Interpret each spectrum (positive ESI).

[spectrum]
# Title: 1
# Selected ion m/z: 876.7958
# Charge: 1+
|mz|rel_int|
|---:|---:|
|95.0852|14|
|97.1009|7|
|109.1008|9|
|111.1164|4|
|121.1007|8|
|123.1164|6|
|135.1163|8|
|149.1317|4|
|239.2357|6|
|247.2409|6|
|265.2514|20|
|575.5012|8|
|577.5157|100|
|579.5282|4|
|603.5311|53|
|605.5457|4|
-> triacylglycerol; TG 52:2; C55H102O6; [M+NH4]+. Only the total of carbons and double bonds is known. RT = 73.9 min

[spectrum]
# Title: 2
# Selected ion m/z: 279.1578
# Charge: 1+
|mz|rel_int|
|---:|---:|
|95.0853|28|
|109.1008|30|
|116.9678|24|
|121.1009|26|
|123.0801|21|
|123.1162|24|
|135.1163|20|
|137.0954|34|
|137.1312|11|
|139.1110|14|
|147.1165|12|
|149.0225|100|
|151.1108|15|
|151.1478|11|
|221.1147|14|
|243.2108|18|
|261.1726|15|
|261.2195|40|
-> Ion C16H23O4+, likely [M+H]+ of C16H22O4; structure open. (p = 0.99). RT = 81.3 min.
Ranked candidates for C16H22O4 [M+H]+: Dibutyl phthalate, CCCCOC(=O)c1ccccc1C(=O)OCCCC (0.12); none of these (0.88)

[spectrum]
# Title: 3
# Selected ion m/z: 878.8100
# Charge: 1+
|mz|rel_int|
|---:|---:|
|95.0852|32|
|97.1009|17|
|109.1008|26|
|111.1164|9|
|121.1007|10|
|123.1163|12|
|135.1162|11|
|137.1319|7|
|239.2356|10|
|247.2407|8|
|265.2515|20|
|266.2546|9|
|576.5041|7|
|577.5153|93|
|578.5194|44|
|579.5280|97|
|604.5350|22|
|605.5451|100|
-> Lipid: TG 52:1 (C55H104O6, [M+NH4]+). Sum composition; the individual chains are not resolved. RT = 71.2 min

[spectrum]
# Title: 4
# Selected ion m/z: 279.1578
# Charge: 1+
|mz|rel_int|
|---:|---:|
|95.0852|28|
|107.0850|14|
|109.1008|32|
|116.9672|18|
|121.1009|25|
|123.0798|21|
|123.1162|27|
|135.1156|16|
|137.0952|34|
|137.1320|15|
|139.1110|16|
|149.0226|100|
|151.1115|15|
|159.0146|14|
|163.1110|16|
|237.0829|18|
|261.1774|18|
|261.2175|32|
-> Ion C16H23O4+, likely [M+H]+ of C16H22O4; structure open. (p = 1.00). RT = 78.0 min.
Ranked candidates for C16H22O4 [M+H]+: Dibutyl phthalate, CCCCOC(=O)c1ccccc1C(=O)OCCCC (0.20); Diisobutyl phthalate, CC(C)COC(=O)c1ccccc1C(=O)OCC(C)C (0.06); MEHP, CCCCC(CC)COC(=O)c1ccccc1C(=O)O (0.05); Octyl hydrogen phthalate, CCCCCCCCOC(=O)c1ccccc1C(=O)O (0.04); none of these (0.65)

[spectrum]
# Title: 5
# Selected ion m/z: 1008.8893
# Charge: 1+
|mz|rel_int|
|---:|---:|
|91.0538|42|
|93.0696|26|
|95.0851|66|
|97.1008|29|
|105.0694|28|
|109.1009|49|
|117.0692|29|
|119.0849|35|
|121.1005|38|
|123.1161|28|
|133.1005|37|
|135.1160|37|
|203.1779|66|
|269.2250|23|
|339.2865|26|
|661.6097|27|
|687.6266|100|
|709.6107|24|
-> Assigned ions: 687.6266 C45H83O4+, 203.1779 C15H23+, 109.1009 C8H13+, 95.0851 C7H11+. Lipid: TG 62:6 (C65H114O6, [M+NH4]+). RT = 72.1 min

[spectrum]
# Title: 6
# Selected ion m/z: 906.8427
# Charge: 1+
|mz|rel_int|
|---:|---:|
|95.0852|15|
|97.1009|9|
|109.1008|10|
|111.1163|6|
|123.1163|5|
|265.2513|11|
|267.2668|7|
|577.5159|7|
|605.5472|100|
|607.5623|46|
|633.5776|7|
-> Fragment formulas: 607.5623 C39H75O4+, 605.5472 C39H73O4+, 265.2513 C18H33O+, 95.0852 C7H11+. [M+NH4]+ of TG 54:1, C57H108O6 (rule-based lipid annotation). Sum composition; the individual chains are not resolved. RT = 72.3 min

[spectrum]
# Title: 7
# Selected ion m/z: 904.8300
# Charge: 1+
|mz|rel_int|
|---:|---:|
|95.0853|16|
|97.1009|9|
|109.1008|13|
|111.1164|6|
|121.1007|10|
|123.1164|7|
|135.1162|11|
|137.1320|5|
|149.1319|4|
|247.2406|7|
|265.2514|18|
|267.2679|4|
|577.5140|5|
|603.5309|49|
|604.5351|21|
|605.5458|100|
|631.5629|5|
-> triacylglycerol; TG 54:2; C57H106O6; [M+NH4]+. Sum composition; the individual chains are not resolved. RT = 74.5 min

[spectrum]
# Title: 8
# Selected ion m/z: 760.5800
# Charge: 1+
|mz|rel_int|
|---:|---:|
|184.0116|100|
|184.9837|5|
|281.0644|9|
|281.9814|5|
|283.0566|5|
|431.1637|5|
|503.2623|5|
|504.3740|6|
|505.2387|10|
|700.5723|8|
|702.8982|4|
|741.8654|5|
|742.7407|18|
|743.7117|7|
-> Composition C42H83NO8P+; not identified further. Class: Glycerophospholipids. (p = 0.92). RT = 87.5 min

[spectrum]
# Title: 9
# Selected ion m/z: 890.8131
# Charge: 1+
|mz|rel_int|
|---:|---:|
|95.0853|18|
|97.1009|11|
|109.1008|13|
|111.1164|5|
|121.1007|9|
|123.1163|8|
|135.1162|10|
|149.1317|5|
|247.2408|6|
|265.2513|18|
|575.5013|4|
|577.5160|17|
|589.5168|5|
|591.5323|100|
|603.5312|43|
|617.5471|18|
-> [M+NH4]+ of TG 53:2, C56H104O6 (rule-based lipid annotation). RT = 70.9 min

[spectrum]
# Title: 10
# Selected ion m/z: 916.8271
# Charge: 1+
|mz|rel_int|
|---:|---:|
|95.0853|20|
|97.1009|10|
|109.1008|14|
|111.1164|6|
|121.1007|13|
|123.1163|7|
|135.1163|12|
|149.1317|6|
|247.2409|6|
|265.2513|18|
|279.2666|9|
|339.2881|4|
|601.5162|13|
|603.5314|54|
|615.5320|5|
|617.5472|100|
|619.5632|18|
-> Fragment formulas: 617.5472 C40H73O4+, 603.5314 C39H71O4+. Level 3: TG 55:3 | C58H106O6 | [M+NH4]+. Only the total of carbons and double bonds is known. RT = 71.1 min

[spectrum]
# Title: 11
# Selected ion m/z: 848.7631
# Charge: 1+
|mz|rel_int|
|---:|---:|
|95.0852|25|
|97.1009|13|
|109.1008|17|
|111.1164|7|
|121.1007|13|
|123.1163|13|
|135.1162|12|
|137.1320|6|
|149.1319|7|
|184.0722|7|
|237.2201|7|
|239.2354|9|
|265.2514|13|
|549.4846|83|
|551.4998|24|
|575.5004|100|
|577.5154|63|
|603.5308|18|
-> Main product ions: 575.5004 C37H67O4+, 549.4846 C35H65O4+. Level 3: TG 50:2 | C53H98O6 | [M+NH4]+. Sum composition; the individual chains are not resolved. RT = 72.6 min

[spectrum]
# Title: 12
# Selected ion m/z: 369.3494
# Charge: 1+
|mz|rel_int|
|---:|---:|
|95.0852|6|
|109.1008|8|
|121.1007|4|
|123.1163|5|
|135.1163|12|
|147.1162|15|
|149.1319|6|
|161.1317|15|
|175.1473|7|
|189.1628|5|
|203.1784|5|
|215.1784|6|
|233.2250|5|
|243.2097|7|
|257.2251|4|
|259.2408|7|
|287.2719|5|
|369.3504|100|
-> Composition C27H45+; not identified further. (p = 1.00). RT = 71.0 min

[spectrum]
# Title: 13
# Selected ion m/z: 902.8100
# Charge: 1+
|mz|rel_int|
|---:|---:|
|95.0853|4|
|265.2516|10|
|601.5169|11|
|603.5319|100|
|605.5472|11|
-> Fragment formulas: 603.5319 C39H71O4+, 601.5169 C39H69O4+. [M+NH4]+ of TG 54:3, C57H104O6 (rule-based lipid annotation). Only the total of carbons and double bonds is known. RT = 71.7 min

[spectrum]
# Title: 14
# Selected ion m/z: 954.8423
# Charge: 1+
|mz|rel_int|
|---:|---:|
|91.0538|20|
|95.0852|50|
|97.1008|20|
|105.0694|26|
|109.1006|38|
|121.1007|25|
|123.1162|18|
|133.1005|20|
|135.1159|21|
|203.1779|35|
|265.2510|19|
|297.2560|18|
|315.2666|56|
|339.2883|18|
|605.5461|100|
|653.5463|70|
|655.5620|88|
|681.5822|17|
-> Main product ions: 655.5620 C43H75O4+, 605.5461 C39H73O4+. triacylglycerol; TG 58:5; C61H108O6; [M+NH4]+. Only the total of carbons and double bonds is known. RT = 71.2 min

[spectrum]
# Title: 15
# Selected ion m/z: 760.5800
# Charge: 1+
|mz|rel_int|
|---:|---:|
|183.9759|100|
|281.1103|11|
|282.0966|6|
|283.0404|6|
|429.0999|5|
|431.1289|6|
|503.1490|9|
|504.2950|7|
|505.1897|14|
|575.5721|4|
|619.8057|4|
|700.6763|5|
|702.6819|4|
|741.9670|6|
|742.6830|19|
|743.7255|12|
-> Composition C42H83NO8P+; not identified further. Class: Glycerophospholipids. (p = 0.90). RT = 86.5 min

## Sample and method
Organism or sample type: Mus musculus
MS platform: LTQ Orbitrap Velos
This injection: method: lipidomics LC-MS/MS positive mode, LTQ Orbitrap Velos; time: 4 days; material: lung
Title: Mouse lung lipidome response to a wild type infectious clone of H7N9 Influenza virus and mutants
